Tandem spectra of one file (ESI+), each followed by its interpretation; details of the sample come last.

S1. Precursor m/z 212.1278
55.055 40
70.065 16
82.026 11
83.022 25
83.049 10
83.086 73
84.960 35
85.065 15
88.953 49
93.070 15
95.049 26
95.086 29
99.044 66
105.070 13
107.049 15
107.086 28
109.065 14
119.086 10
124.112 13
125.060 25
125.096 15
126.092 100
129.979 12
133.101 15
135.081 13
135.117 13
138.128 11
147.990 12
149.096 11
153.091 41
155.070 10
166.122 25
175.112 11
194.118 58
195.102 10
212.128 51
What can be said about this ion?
Ion formula C11H18NO3+; adduct and structure open. Confidence 0.99. RT 1.7 min.
Assigned peaks: 55.055 C4H7+; 70.065 C4H8N+; 83.049 C5H7O+; 83.086 C6H11+; 85.065 C5H9O+; 93.070 C7H9+; 95.049 C6H7O+; 95.086 C7H11+; 99.044 C5H7O2+; 105.070 C8H9+; 107.049 C7H7O+; 107.086 C8H11+; 109.065 C7H9O+; 119.086 C9H11+ loss of C2H7NO3; 124.112 C8H14N+ loss of C3H4O3; 125.060 C7H9O2+ loss of C4H9NO; 125.096 C8H13O+ loss of C3H5NO2; 126.092 C7H12NO+ loss of C4H6O2; 133.101 C10H13+ loss of CH5NO3; 135.081 C9H11O+ loss of C2H7NO2; 135.117 C10H15+ loss of CH3NO3; 138.128 C9H16N+ loss of C2H2O3; 149.096 C10H13O+ loss of CH5NO2; 153.091 C9H13O2+ loss of C2H5NO; 155.070 C8H11O3+ loss of C3H7N; 166.122 C10H16NO+ loss of CH2O2; 194.118 C11H16NO2+ loss of H2O; 195.102 C11H15O3+ loss of NH3; 212.128 C11H18NO3+ (precursor)

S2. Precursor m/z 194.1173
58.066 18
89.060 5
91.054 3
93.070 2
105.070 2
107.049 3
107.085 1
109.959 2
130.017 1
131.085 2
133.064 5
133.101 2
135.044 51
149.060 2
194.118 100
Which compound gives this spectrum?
Ion formula C11H16NO2+; adduct and structure open. Confidence 1.00. RT 2.3 min.
Assigned peaks: 58.066 C3H8N+; 91.054 C7H7+; 93.070 C7H9+; 105.070 C8H9+ loss of C3H7NO2; 107.049 C7H7O+ loss of C4H9NO; 131.085 C10H11+ loss of CH5NO2; 133.064 C9H9O+ loss of C2H7NO; 135.044 C8H7O2+ loss of C3H9N; 149.060 C9H9O2+ loss of C2H7N; 194.118 C11H16NO2+ (precursor)
Candidates for C11H16NO2 [M]+, with the chance of each: 0.15 (4-carboxyphenyl)methyl-trimethylazanium, C[N+](C)(C)Cc1ccc(C(=O)O)cc1; 0.85 not listed

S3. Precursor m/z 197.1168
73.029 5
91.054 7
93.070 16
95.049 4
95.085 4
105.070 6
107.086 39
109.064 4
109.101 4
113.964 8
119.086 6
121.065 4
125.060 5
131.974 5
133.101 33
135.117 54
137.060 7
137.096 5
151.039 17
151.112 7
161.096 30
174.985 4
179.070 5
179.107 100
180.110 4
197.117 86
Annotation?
Level 2: Loliolide | C11H16O3 | [M+H]+ | CC1(C)CC(O)CC2(C)OC(=O)C=C12. RT 2.4 min.
Assigned peaks: 91.054 C7H7+; 93.070 C7H9+; 95.049 C6H7O+; 95.085 C7H11+; 105.070 C8H9+ loss of C3H8O3; 107.086 C8H11+ loss of C3H6O3; 109.064 C7H9O+ loss of C4H8O2; 109.101 C8H13+ loss of C3H4O3; 119.086 C9H11+ loss of C2H6O3; 121.065 C8H9O+ loss of C3H8O2; 133.101 C10H13+ loss of CH2O2 + H2O; 135.117 C10H15+ loss of CH2O3; 137.060 C8H9O2+ loss of C3H8O; 137.096 C9H13O+ loss of C2H4O2; 151.112 C10H15O+ loss of CH2O2; 161.096 C11H13O+ loss of 2 H2O; 179.107 C11H15O2+ loss of H2O; 197.117 C11H17O3+ (precursor)

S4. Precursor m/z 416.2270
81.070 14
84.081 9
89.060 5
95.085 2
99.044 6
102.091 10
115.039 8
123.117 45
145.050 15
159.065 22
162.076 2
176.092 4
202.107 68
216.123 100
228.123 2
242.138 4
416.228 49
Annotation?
C20H34NO8+; most likely C20H33NO8 as [M+H]+. No structure assigned. Confidence 0.96. RT 2.2 min.
Assigned peaks: 81.070 C6H9+; 84.081 C5H10N+; 89.060 C4H9O2+; 99.044 C5H7O2+; 102.091 C5H12NO+; 115.039 C5H7O3+; 123.117 C9H15+; 145.050 C6H9O4+; 159.065 C7H11O4+; 176.092 C7H14NO4+; 202.107 C9H16NO4+; 216.123 C10H18NO4+; 416.228 C20H34NO8+ (precursor)

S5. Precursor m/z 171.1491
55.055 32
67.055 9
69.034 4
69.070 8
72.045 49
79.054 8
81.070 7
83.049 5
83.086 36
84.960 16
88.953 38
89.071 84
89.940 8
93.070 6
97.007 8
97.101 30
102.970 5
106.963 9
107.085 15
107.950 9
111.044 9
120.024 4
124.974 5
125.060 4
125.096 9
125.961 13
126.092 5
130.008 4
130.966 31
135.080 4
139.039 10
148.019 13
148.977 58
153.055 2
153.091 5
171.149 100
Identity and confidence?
Ion formula C9H19N2O+; adduct and structure open. Confidence 0.96. RT 1.4 min.
Assigned peaks: 55.055 C4H7+; 67.055 C5H7+; 69.034 C4H5O+; 69.070 C5H9+; 72.045 C3H6NO+ loss of C6H13N; 79.054 C6H7+ loss of C3H12N2O; 81.070 C6H9+ loss of C3H10N2O; 83.049 C5H7O+ loss of C4H12N2; 83.086 C6H11+ loss of C3H8N2O; 89.071 C3H9N2O+ loss of C6H10; 93.070 C7H9+ loss of C2H10N2O; 97.101 C7H13+ loss of C2H6N2O; 107.085 C8H11+ loss of CH8N2O; 125.096 C8H13O+ loss of CH6N2; 126.092 C7H12NO+ loss of C2H7N; 171.149 C9H19N2O+ (precursor)
Candidates for C9H18N2O [M+H]+, with the chance of each: 0.36 3-Cyclohexyl-1,1-dimethylurea, CN(C)C(=O)NC1CCCCC1; 0.64 not listed

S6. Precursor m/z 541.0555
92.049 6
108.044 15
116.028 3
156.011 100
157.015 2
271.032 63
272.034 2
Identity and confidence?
Not annotated. RT 2.2 min.

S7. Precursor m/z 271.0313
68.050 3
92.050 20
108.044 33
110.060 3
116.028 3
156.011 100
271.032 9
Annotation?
Putatively sulfamethizole (C9H10N4O2S2, [M+H]+): Cc1nnc(NS(=O)(=O)c2ccc(N)cc2)s1 Stereochemistry is not determined. RT 2.1 min.
Assigned peaks: 92.050 C6H6N+ (piece *c1ccc(N)cc1); 108.044 C6H6NO+; 110.060 C6H8NO+; 116.028 C3H6N3S+; 156.011 C6H6NO2S+ (piece *S(=O)(=O)c1ccc(N)cc1); 271.032 C9H11N4O2S2+ (precursor)

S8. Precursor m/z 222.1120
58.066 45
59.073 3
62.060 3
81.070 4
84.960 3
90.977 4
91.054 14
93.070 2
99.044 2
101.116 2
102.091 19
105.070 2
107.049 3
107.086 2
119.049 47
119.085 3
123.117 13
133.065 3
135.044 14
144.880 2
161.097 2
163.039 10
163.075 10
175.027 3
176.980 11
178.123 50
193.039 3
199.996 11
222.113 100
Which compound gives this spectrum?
Ion formula C12H16NO3+; adduct and structure open. Confidence 1.00. RT 1.7 min.
Assigned peaks: 58.066 C3H8N+; 62.060 C2H8NO+; 81.070 C6H9+; 91.054 C7H7+; 99.044 C5H7O2+; 102.091 C5H12NO+; 105.070 C8H9+; 107.049 C7H7O+; 107.086 C8H11+; 119.049 C8H7O+; 119.085 C9H11+; 123.117 C9H15+ loss of C3HNO3; 133.065 C9H9O+ loss of C3H7NO2; 135.044 C8H7O2+ loss of C4H9NO; 161.097 C11H13O+ loss of CH3NO2; 163.039 C9H7O3+ loss of C3H9N; 163.075 C10H11O2+ loss of C2H5NO; 178.123 C11H16NO+ loss of CO2; 222.113 C12H16NO3+ (precursor)
Candidates for C12H16NO3 [M]+, with the chance of each: 0.10 C[N+](C)(C)CC(=O)c1ccc(C(=O)O)cc1 (in silico); 0.10 C[N+](C)(C)C(C(=O)O)C(=O)c1ccccc1 (in silico); 0.80 not listed

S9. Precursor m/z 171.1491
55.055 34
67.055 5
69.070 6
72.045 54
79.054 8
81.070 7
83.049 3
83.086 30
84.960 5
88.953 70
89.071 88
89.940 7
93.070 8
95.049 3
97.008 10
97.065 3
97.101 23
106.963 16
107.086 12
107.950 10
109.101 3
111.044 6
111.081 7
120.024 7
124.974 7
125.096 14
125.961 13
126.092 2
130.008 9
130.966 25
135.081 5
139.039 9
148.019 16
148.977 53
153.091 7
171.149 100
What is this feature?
Ion formula C9H19N2O+; adduct and structure open. Confidence 0.96. RT 2.0 min.
Assigned peaks: 55.055 C4H7+; 67.055 C5H7+; 69.070 C5H9+; 72.045 C3H6NO+ loss of C6H13N; 79.054 C6H7+ loss of C3H12N2O; 81.070 C6H9+ loss of C3H10N2O; 83.086 C6H11+ loss of C3H8N2O; 89.071 C3H9N2O+ loss of C6H10; 93.070 C7H9+ loss of C2H10N2O; 97.101 C7H13+ loss of C2H6N2O; 107.086 C8H11+ loss of CH8N2O; 111.081 C7H11O+ loss of C2H8N2; 125.096 C8H13O+ loss of CH6N2; 171.149 C9H19N2O+ (precursor)
Candidates for C9H18N2O [M+H]+, with the chance of each: 0.37 3-Cyclohexyl-1,1-dimethylurea, CN(C)C(=O)NC1CCCCC1; 0.63 not listed

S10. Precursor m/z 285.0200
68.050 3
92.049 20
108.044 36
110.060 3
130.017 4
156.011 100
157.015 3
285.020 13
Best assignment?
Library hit: Sulfachloropyridazine; C10H9ClN4O2S; [M+H]+; Nc1ccc(S(=O)(=O)Nc2ccc(Cl)nn2)cc1. Could also be Sulfaclozine (Nc1ccc(S(=O)(=O)Nc2cncc(Cl)n2)cc1). RT 2.4 min.
Assigned peaks: 68.050 C4H6N+; 92.049 C6H6N+; 108.044 C6H6NO+; 110.060 C6H8NO+; 130.017 C4H5ClN3+; 156.011 C6H6NO2S+; 285.020 C10H10ClN4O2S+ (precursor)

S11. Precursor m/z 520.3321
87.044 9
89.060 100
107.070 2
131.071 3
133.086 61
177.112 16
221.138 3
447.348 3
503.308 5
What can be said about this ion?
[M+NH4]+, C22H46O12, OCCOCCOCCOCCOCCOCCOCCOCCOCCOCCOCCO, undecaethylene glycol [level 2]. RT 2.3 min.
Assigned peaks: 87.044 C4H7O2+; 89.060 C4H9O2+ (piece *CCOCCO); 131.071 C6H11O3+; 133.086 C6H13O3+ (piece *CCOCCOCCO); 177.112 C8H17O4+ (piece *CCOCCOCCOCCO); 221.138 C10H21O5+ (piece *CCOCCOCCOCCOCCO); 503.308 C22H47O12+ loss of NH3

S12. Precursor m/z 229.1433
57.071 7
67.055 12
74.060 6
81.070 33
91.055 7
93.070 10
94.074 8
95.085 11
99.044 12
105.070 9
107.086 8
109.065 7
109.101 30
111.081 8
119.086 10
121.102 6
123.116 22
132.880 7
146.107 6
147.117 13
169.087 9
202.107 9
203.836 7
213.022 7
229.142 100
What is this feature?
C12H21O4+; most likely C12H20O4 as [M+H]+. No structure assigned. Confidence 0.99. RT 2.3 min.
Assigned peaks: 57.071 C4H9+; 67.055 C5H7+; 81.070 C6H9+; 91.055 C7H7+; 93.070 C7H9+; 95.085 C7H11+; 99.044 C5H7O2+; 105.070 C8H9+; 107.086 C8H11+; 109.065 C7H9O+; 109.101 C8H13+; 111.081 C7H11O+; 119.086 C9H11+; 121.102 C9H13+; 123.116 C9H15+; 147.117 C11H15+ loss of CH6O4; 169.087 C9H13O3+ loss of C3H8O; 229.142 C12H21O4+ (precursor)

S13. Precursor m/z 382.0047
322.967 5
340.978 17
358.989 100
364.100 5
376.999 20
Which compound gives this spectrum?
Unassigned. RT 2.5 min.

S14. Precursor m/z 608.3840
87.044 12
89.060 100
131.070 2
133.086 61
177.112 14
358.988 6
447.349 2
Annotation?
HO-PEG13-OH, OCCOCCOCCOCCOCCOCCOCCOCCOCCOCCOCCOCCOCCO; C26H54O14, [M+NH4]+. No standard was run. Confidence 0.97. RT 2.5 min.
Assigned peaks: 87.044 C4H7O2+; 89.060 C4H9O2+ (piece *CCOCCO); 133.086 C6H13O3+ (piece *CCOCCOCCO); 177.112 C8H17O4+ (piece *CCOCCOCCOCCO)
Candidates for C26H54O14 [M+NH4]+, with the chance of each: 0.97 HO-PEG13-OH, OCCOCCOCCOCCOCCOCCOCCOCCOCCOCCOCCOCCOCCO; 0.03 not listed

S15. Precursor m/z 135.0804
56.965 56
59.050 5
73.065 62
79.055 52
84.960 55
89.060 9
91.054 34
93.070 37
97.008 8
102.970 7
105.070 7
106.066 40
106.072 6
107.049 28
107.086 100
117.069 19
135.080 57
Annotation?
Ion formula C9H11O+; adduct and structure open. Confidence 1.00. RT 1.6 min.
Assigned peaks: 59.050 C3H7O+ loss of C6H4; 79.055 C6H7+ loss of C3H4O; 91.054 C7H7+ loss of C2H4O; 93.070 C7H9+ loss of C2H2O; 105.070 C8H9+ loss of CH2O; 107.049 C7H7O+ loss of C2H4; 107.086 C8H11+ loss of CO; 117.069 C9H9+ loss of H2O; 135.080 C9H11O+ (precursor)

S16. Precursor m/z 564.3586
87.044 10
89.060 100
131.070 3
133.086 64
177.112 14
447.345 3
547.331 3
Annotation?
dodecaethylene glycol, C24H50O13, [M+NH4]+, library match (level 2). SMILES OCCOCCOCCOCCOCCOCCOCCOCCOCCOCCOCCOCCO. RT 2.4 min.
Assigned peaks: 87.044 C4H7O2+; 89.060 C4H9O2+ (piece *CCOCCO); 131.070 C6H11O3+; 133.086 C6H13O3+ (piece *CCOCCOCCO); 177.112 C8H17O4+ (piece *CCOCCOCCOCCO); 547.331 C24H51O13+ loss of NH3

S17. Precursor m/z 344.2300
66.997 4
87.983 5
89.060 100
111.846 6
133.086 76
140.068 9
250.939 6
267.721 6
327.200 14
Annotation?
heptaethylene glycol, OCCOCCOCCOCCOCCOCCOCCO; C14H30O8, [M+NH4]+. No standard was run. Confidence 0.93. RT 1.4 min.
Assigned peaks: 89.060 C4H9O2+ (piece *CCOCCO); 133.086 C6H13O3+ (piece *CCOCCOCCO); 327.200 C14H31O8+ loss of NH3
Candidates for C14H30O8 [M+NH4]+, with the chance of each: 0.93 heptaethylene glycol, OCCOCCOCCOCCOCCOCCOCCO; 0.07 not listed

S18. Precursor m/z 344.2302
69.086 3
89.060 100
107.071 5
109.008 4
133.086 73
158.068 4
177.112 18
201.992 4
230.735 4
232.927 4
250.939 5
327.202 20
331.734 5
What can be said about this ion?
heptaethylene glycol, OCCOCCOCCOCCOCCOCCOCCO; C14H30O8, [M+NH4]+. No standard was run. Confidence 0.94. RT 2.0 min.
Assigned peaks: 89.060 C4H9O2+ (piece *CCOCCO); 107.071 C4H11O3+ (piece *OCCOCCO); 133.086 C6H13O3+ (piece *CCOCCOCCO); 177.112 C8H17O4+ (piece *CCOCCOCCOCCO); 327.202 C14H31O8+ loss of NH3
Candidates for C14H30O8 [M+NH4]+, with the chance of each: 0.94 heptaethylene glycol, OCCOCCOCCOCCOCCOCCOCCO; 0.06 not listed

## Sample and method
Instrument: Q Exactive
This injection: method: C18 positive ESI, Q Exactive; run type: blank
Dataset: Amerindians UrbanizationGradient
Repository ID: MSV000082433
